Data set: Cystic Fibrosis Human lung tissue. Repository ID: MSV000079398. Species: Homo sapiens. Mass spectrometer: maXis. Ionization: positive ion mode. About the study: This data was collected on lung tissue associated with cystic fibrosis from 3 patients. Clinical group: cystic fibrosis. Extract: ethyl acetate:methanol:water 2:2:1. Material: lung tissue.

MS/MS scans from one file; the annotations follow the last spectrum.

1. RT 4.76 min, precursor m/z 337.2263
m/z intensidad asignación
337.225 100.00 C22H29N2O+ (precursor)
189.143 9.03
188.142 46.02 C13H18N+
132.080 4.69 C9H10N+
105.069 22.56 C8H9+
2. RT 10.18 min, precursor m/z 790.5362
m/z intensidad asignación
790.526 20.15
788.618 31.98
788.565 19.24
787.677 4.43
787.599 5.80
786.595 4.48
729.487 7.09 C43H70O7P+ loss of C2H7NO
650.531 4.02
597.486 5.21
341.300 4.98
186.074 3.43
185.076 11.20
184.072 100.00
164.008 6.76
146.980 7.50
3. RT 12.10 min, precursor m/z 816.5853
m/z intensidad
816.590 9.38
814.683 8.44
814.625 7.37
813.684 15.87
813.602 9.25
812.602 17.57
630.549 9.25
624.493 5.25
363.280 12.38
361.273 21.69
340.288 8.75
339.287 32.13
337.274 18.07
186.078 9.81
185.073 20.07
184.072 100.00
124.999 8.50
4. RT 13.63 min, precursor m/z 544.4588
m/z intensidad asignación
544.456 5.09 C31H62NO6+ (precursor)
385.317 3.22
384.319 13.15
383.316 34.06 C23H43O4+
357.285 2.93
356.287 28.49
355.283 100.00 C21H39O4+
155.144 6.64 C10H19O+
137.133 2.90
5. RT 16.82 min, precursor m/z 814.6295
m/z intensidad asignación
814.633 3.85 C46H89NO8P+ (precursor)
812.620 31.76
811.600 8.64
810.603 17.10
629.557 5.11
629.524 4.52 C37H74O5P+
628.546 9.99
627.537 7.39
341.295 11.46
186.076 5.06
185.077 15.86
184.073 100.00
146.984 5.96 C4H4O4P+
125.001 6.90

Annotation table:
1 (337.2263): The ion is C22H29N2O+. Likely class: Piperidines.
2 (790.5362): Ion formula probably C45H77NO8P+.
3 (816.5853): The ion is C46H84NNaO7P+. Likely class: Glycerophospholipids. This ion alone may not settle the call.
4 (544.4588): C31H62NO6+; most likely C31H58O6 as [M+NH4]+. No structure assigned. Likely class: Glycerolipids.
5 (814.6295): Lipid PC 38:2 (C46H88NO8P, [M+H]+); chains and positions are not fixed.
